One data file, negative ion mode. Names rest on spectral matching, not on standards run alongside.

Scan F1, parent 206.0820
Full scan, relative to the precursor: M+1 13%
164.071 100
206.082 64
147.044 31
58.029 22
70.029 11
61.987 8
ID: Main product ions: 164.071 C9H10NO2-, 147.044 C9H7O2-. The ion is C11H12NO3-. tR 42 s. Energy setting: 57.

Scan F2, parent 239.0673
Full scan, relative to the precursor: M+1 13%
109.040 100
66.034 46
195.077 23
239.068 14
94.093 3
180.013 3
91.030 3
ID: Fragment formulas: 195.077 C9H11N2O3-, 109.040 C5H5N2O-, 66.034 C4H4N-. Likely formula C10H12N2O5 ([M-H]-, ion C10H11N2O5-). tR 42 s. Energy setting: 57.
Ranked candidates for C10H12N2O5 [M-H]-: 0.18 2-(1H-pyrrole-2-carbonylamino)pentanedioic acid, O=C(O)CCC(NC(=O)c1ccc[nH]1)C(=O)O; 0.82 not listed

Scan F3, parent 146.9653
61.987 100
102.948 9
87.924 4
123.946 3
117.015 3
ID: No annotation. tR 43 s. Energy setting: 57.

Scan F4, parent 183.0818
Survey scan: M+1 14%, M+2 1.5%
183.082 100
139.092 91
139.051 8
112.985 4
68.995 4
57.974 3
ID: Not annotated. tR 43 s. Energy setting: 57.

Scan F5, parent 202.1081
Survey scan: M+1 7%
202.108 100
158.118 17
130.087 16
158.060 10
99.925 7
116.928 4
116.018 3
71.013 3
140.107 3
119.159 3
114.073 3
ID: Fragment formulas: 158.118 C8H16NO2-, 140.107 C8H14NO-, 130.087 C6H12NO2-, 71.013 C3H3O2-. Likely formula C9H17NO4 ([M-H]-, ion C9H16NO4-). tR 44 s. Energy setting: 57.

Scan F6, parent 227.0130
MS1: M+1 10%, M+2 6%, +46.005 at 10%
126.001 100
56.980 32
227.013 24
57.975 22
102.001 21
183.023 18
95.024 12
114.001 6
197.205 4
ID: Assigned ions: 183.023 C7H7N2O2S-, 126.001 C5H4NOS-, 102.001 C3H4NOS-, 95.024 C4H3N2O-, 57.975 CNS-, 56.980 C2HS-. Likely formula C8H8N2O4S ([M-H]-, ion C8H7N2O4S-). tR 44 s. Energy setting: 57.

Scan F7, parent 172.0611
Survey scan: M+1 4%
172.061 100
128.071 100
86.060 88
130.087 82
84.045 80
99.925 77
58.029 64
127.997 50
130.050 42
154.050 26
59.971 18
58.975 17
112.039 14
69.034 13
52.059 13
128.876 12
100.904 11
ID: Fragment formulas: 130.050 C5H8NO3-, 128.071 C6H10NO2-, 127.997 C4H2NO4-, 86.060 C4H8NO-, 84.045 C4H6NO-, 58.029 C2H4NO-. The ion is C7H10NO4-. tR 45 s. Energy setting: 57.

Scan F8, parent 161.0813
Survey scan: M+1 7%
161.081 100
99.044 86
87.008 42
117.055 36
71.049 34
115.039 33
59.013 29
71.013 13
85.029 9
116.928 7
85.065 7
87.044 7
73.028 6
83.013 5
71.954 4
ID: Assigned ions: 117.055 C5H9O3-, 115.039 C5H7O3-, 99.044 C5H7O2-, 87.008 C3H3O3-, 71.049 C4H7O-, 59.013 C2H3O2-. The ion is C7H13O4-. tR 46 s. Energy setting: 57.
Ranked candidates for C7H14O4 [M-H]-: 0.06 Mycarose, CC(O)C(O)C(C)(O)CC=O; 0.05 Trachelanthic acid, CC(C)C(O)(C(=O)O)C(C)O; 0.89 not listed

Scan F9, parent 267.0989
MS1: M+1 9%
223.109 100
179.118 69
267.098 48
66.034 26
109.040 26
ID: Assigned ions: 223.109 C11H15N2O3-, 179.118 C10H15N2O-, 109.040 C5H5N2O-, 66.034 C4H4N-. The ion is C12H15N2O5-. tR 47 s. Energy setting: 57.

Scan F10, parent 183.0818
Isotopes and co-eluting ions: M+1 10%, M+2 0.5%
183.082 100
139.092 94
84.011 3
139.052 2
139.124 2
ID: The ion is best explained as C10H12FO2-. tR 47 s. Energy setting: 57.

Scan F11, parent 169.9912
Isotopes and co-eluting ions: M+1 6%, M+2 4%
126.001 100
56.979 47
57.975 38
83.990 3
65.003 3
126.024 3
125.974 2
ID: Likely formula C6H5NO3S ([M-H]-, ion C6H4NO3S-). tR 48 s. Energy setting: 57.
Ranked candidates for C6H5NO3S [M-H]-: 0.23 2-acetyl-1,3-thiazole-4-carboxylic acid, CC(=O)c1nc(C(=O)O)cs1; 0.04 5-acetyl-1,3-thiazole-2-carboxylic acid, CC(=O)c1cnc(C(=O)O)s1; 0.03 2-acetyl-1,3-thiazole-5-carboxylic acid, CC(=O)c1ncc(C(=O)O)s1; 0.70 not listed

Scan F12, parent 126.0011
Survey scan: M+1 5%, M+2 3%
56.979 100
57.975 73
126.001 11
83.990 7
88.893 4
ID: Fragment formulas: 83.990 C3H2NS-, 57.975 CNS-, 56.979 C2HS-. Likely formula C5H5NOS ([M-H]-, ion C5H4NOS-). tR 49 s. Energy setting: 57.
Ranked candidates for C5H5NOS [M-H]-: 0.11 2-sulfanyl-1H-pyridin-4-one, O=c1cc[nH]c(S)c1; 0.04 2-Acetylthiazole, CC(=O)c1nccs1; 0.85 not listed

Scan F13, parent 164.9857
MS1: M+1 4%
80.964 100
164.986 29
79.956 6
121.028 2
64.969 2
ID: Likely formula C4H6O5S ([M-H]-, ion C4H5O5S-). tR 49 s. Energy setting: 57.
Ranked candidates for C4H6O5S [M-H]-: 0.20 5-oxooxolane-3-sulfonic acid, O=C1CC(S(=O)(=O)O)CO1; 0.10 5-oxooxolane-2-sulfonic acid, O=C1CCC(S(=O)(=O)O)O1; 0.04 2-oxooxolane-3-sulfonic acid, O=C1OCCC1S(=O)(=O)O; 0.66 not listed

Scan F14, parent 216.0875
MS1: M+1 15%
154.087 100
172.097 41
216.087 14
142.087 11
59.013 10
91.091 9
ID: Fragment formulas: 172.097 C8H14NO3-, 154.087 C8H12NO2-, 142.087 C7H12NO2-, 59.013 C2H3O2-. Likely formula C9H15NO5 ([M-H]-, ion C9H14NO5-). tR 49 s. Energy setting: 57.

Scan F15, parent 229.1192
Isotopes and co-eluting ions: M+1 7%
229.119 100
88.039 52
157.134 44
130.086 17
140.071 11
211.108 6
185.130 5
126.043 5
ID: The ion is C10H17N2O4-. tR 50 s. Energy setting: 57.

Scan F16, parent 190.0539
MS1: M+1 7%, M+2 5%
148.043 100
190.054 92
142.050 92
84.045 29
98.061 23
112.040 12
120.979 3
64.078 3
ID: The precursor loses CH4S (methanethiol) to 142.050. N-acetyl-dl-methionine, C7H13NO3S, [M-H]-, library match (level 2). SMILES N(=C(C)O)C(CCSC)C(=O)O. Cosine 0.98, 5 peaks. tR 50 s. Energy setting: 57.

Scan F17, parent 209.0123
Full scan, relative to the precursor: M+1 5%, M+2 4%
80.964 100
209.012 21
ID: Likely formula C6H10O6S ([M-H]-, ion C6H9O6S-). tR 51 s. Energy setting: 57.

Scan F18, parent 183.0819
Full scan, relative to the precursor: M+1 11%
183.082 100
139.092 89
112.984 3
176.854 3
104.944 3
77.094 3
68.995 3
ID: No confident match or formula. tR 52 s. Energy setting: 57.

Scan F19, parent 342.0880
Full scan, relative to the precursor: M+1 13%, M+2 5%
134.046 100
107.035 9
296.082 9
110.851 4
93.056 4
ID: Fragments: 296.082 C11H14N5O3S-, 134.046 C5H4N5-. The ion is C12H16N5O5S-. tR 53 s. Energy setting: 57.

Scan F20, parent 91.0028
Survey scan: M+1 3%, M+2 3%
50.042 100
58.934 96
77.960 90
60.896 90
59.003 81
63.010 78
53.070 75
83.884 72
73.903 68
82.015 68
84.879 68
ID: No confident match or formula. tR 53 s. Energy setting: 57.

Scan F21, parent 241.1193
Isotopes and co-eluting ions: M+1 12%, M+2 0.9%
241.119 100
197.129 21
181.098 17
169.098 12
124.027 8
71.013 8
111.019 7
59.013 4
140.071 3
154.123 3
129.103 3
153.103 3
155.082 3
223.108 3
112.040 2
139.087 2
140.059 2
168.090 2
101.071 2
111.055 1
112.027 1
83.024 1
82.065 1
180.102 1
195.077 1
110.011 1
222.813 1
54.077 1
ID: Main product ions: 197.129 C10H17N2O2-, 181.098 C9H13N2O2-, 169.098 C8H13N2O2-. The ion is C11H17N2O4-. tR 53 s. Energy setting: 57.

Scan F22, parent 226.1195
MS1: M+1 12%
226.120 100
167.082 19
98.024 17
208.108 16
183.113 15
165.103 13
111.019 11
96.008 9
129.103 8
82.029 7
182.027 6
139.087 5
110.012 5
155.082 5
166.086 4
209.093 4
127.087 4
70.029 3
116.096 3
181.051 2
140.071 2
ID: Fragment formulas: 208.108 C10H14N3O2-, 167.082 C8H11N2O2-, 98.024 C4H4NO2-. Likely formula C10H17N3O3 ([M-H]-, ion C10H16N3O3-). tR 53 s. Energy setting: 57.
Ranked candidates for C10H17N3O3 [M-H]-: 0.44 CC(C)CC1NC(=O)C(CC(N)=O)NC1=O; 0.21 Cordycedipeptide A, CCC(C)C1NC(=O)C(CC(N)=O)NC1=O; 0.35 not listed

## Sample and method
MS platform: Thermo Q Exactive HF hybrid Orbitrap
Dose: 20 µM
Material: bacterial growth medium
Run type: medium control
Treatment: Linezolid
Medium: Brain Heart Infusion
Sample: sample source: bacterial growth media
Study: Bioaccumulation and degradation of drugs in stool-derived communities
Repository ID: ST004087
